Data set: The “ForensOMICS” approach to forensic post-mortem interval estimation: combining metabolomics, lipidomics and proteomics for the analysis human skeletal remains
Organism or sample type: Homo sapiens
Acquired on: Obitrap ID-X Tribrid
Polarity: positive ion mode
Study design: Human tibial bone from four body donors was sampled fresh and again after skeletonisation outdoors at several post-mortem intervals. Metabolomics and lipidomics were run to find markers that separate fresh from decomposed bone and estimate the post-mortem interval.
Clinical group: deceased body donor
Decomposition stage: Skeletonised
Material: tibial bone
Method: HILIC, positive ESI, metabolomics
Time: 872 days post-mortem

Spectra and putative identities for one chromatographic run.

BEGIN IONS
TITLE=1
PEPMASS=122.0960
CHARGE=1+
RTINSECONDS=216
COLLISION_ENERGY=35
122.096 100 C8H12N+ (precursor)
80.049 46 C5H6N+
94.065 13 C6H8N+
79.054 8 C6H7+
105.070 6 C8H9+
105.036 6
END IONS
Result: The ion is C8H12N+. Estimated probability 0.99.

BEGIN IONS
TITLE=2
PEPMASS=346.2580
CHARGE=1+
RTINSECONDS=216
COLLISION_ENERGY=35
60.044 100 C2H6NO+
346.258 34 C18H36NO5+ (precursor)
160.133 12 C8H18NO2+
173.116 8 C9H17O3+
109.101 6 C8H13+
304.229 6
232.154 5 C11H22NO4+
93.036 5
155.106 5 C9H15O2+
196.132 5
328.247 4 C18H34NO4+
97.101 4
142.122 4
211.132 3
139.111 3
75.026 3
116.052 3
214.143 3
117.072 3
99.080 2
293.209 2
END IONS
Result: Best ion formula, uncertain: C18H36NO5+. Another ion of the same compound would help confirm this. Estimated probability 0.66.

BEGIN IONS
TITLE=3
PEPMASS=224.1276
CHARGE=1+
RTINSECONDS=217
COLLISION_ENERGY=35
224.127 100 C12H18NO3+ (precursor)
206.117 99 C12H16NO2+
178.122 43 C11H16NO+
123.067 38 C7H9NO+•
122.059 27 C7H8NO+
109.052 22 C6H7NO+•
136.075 17 C8H10NO+
140.070 10 C7H10NO2+
194.132 9
137.000 9
192.828 8
94.065 8 C6H8N+
END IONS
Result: The ion is C12H18NO3+. Estimated probability 1.00.

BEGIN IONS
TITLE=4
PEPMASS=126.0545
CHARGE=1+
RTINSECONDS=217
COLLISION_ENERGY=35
126.054 100 C6H8NO2+ (precursor)
53.038 8 C4H5+
71.012 6 C3H3O2+
81.033 6 C5H5O+
56.049 5 C3H6N+
70.065 4 C4H8N+
80.049 3 C5H6N+
109.028 3 C6H5O2+
54.034 3 C3H4N+
108.044 2 C6H6NO+
98.060 2 C5H8NO+
57.033 2 C3H5O+
68.997 2 C3HO2+
55.054 2 C4H7+
63.037 1
58.065 1
84.044 1 C4H6NO+
END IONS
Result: The ion is C6H8NO2+. Estimated probability 1.00.

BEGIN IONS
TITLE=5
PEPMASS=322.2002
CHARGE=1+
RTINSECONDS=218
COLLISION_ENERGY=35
322.200 100 C18H28NO4+ (precursor)
262.179 65 C16H24NO2+
105.069 55 C8H9+
304.189 14 C18H26NO3+
88.036 11
316.920 10
62.005 9
END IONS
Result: C18H28NO4+; most likely C18H27NO4 as [M+H]+. No structure assigned. Estimated probability 0.84.

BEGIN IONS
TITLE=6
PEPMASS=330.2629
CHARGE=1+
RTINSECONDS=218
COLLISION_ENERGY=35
330.263 100 C18H36NO4+ (precursor)
312.252 57 C18H34NO3+
294.242 38 C18H32NO2+
98.984 20
172.132 18 C9H18NO2+
154.122 16 C9H16NO+
268.228 9
95.085 9 C7H11+
184.132 9 C10H18NO2+
297.214 7
136.173 7
109.101 7 C8H13+
115.902 7
171.049 7
61.937 6
END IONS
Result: The ion is C18H36NO4+. Estimated probability 0.99.

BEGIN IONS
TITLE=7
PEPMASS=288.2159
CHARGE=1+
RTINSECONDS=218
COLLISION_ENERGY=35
228.195 100 C13H26NO2+
288.216 99 C15H30NO4+ (precursor)
116.107 21 C6H14NO+
88.111 19 C5H14N+
140.106 15 C8H14NO+
74.060 11 C3H8NO+
END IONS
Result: The ion is C15H30NO4+. Estimated probability 0.99.

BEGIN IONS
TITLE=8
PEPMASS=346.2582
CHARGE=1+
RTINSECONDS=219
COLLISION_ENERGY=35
60.044 100 C2H6NO+
346.258 29 C18H36NO5+ (precursor)
160.133 10 C8H18NO2+
304.229 7
173.117 6 C9H17O3+
93.036 6
232.154 5 C11H22NO4+
155.106 4 C9H15O2+
211.132 4
142.122 4
293.209 3
109.101 3
328.247 3
214.143 2
196.132 2
71.085 2
99.080 2
END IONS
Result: Formula C18H35NO5 ([M+H]+), rings plus double bonds: 2. No structure assigned.

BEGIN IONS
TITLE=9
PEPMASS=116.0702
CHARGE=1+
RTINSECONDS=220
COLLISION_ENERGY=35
116.070 100 C5H10NO2+ (precursor)
55.018 84 C3H3O+
98.060 52 C5H8NO+
70.065 43 C4H8N+
55.054 12 C4H7+
57.033 6 C3H5O+
69.033 4 C4H5O+
58.065 3
56.049 3
END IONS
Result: C5H10NO2+; most likely C5H9NO2 as [M+H]+. No structure assigned. Estimated probability 0.94.
Ranked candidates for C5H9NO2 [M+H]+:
  5-(hydroxymethyl)pyrrolidin-2-one, O=C1CCC(CO)N1, p=7%
  5-iminopentanoic acid, N=CCCCC(=O)O, p=4%
  something else, p=89%

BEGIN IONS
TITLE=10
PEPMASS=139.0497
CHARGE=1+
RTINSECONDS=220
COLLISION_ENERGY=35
121.039 100 C6H5N2O+
93.044 76 C5H5N2+
139.050 65 C6H7N2O2+ (precursor)
72.080 44
95.060 17 C5H7N2+
122.096 16
80.049 15 C5H6N+
66.034 8 C4H4N+
83.060 7 C4H7N2+
134.088 5
END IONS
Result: C6H7N2O2+; most likely C6H6N2O2 as [M+H]+. No structure assigned. Estimated probability 0.95.
Ranked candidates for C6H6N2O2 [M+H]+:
  Urocanic acid, O=C(O)C=Cc1cnc[nH]1, p=27%
  2-aminonicotinic acid, Nc1ncccc1C(=O)O, p=9%
  something else, p=64%

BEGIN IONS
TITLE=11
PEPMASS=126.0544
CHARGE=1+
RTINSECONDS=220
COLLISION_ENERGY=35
126.054 100 C6H8NO2+ (precursor)
53.038 8 C4H5+
71.012 7 C3H3O2+
80.049 6 C5H6N+
81.033 6 C5H5O+
70.065 5 C4H8N+
56.049 5 C3H6N+
108.044 4 C6H6NO+
54.034 3 C3H4N+
68.997 3 C3HO2+
57.033 3 C3H5O+
55.054 2 C4H7+
109.028 2 C6H5O2+
55.018 2 C3H3O+
98.060 2 C5H8NO+
56.965 1
114.065 1
END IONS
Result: The ion is C6H8NO2+. Estimated probability 1.00.

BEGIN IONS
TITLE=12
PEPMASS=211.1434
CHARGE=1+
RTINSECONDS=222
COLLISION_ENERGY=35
193.133 100 C11H17N2O+
211.143 73 C11H19N2O2+ (precursor)
165.138 31 C10H17N2+
82.052 19
95.060 16 C5H7N2+
81.044 13 C4H5N2+
96.068 9
109.076 5 C6H9N2+
151.123 3
83.872 3
59.087 3
END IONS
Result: C11H19N2O2+; most likely C11H18N2O2 as [M+H]+. No structure assigned. Class: Fatty Acyls. Estimated probability 0.99.
Ranked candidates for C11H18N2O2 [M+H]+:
  8-(1H-imidazol-5-yl)octanoic acid, O=C(O)CCCCCCCc1cnc[nH]1, p=44%
  something else, p=56%

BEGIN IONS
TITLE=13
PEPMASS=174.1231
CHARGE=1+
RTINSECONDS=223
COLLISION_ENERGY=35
115.075 100 C6H11O2+
55.054 69 C4H7+
174.123 62 C7H16N3O2+ (precursor)
73.064 45 C4H9O+
100.075 18 C5H10NO+
115.086 16 C5H11N2O+
98.060 11 C5H8NO+
132.101 9 C6H14NO2+
157.096 8 C7H13N2O2+
56.049 7 C3H6N+
82.065 4 C5H8N+
146.059 4
60.055 4
114.091 3
114.932 3
142.163 3
END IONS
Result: C7H16N3O2+; most likely C7H15N3O2 as [M+H]+. No structure assigned. Estimated probability 0.98.

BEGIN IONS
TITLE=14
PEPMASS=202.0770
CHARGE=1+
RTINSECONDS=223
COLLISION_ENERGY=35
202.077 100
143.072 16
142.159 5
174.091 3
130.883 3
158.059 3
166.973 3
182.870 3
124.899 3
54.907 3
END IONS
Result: Unknown.

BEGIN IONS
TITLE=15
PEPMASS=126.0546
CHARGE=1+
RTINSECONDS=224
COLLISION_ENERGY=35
126.054 100 C6H8NO2+ (precursor)
71.012 8 C3H3O2+
53.038 7 C4H5+
81.033 7 C5H5O+
56.049 6 C3H6N+
80.049 3 C5H6N+
108.044 3 C6H6NO+
55.054 3 C4H7+
54.034 3 C3H4N+
70.065 3 C4H8N+
68.997 2 C3HO2+
109.028 2 C6H5O2+
98.060 2 C5H8NO+
57.033 2 C3H5O+
57.934 1
55.018 1 C3H3O+
75.022 1
68.026 1
END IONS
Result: The ion is C6H8NO2+. Estimated probability 1.00.

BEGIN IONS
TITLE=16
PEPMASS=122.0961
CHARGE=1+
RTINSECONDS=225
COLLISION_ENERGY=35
105.069 100 C8H9+
79.054 18 C6H7+
95.049 17
103.054 15
77.038 5 C6H5+ phenyl
105.044 3
END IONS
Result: Putatively Phenethylamine (C8H11N, [M+H]+): NCCc1ccccc1. Class: Benzenoids > Benzene and substituted derivatives.

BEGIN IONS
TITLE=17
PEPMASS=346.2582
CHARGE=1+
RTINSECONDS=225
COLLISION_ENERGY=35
60.044 100 C2H6NO+
346.258 34 C18H36NO5+ (precursor)
160.132 11 C8H18NO2+
173.116 9 C9H17O3+
232.153 5 C11H22NO4+
304.229 4
211.132 4
196.132 4
93.036 4
109.101 3
293.210 3
142.122 3
155.106 3
116.052 3
328.247 2
99.080 2
139.111 2
310.236 2
END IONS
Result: Best ion formula, uncertain: C18H36NO5+. Another ion of the same compound would help confirm this. Estimated probability 0.65.

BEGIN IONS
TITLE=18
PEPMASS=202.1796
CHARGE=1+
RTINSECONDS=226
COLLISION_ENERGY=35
142.158 100 C9H20N+
202.179 11 C11H24NO2+ (precursor)
55.054 11 C4H7+
83.085 7 C6H11+
69.069 7 C5H9+
86.060 5 C4H8NO+
END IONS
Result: C11H24NO2+; most likely C11H23NO2 as [M+H]+. No structure assigned. Estimated probability 0.99.
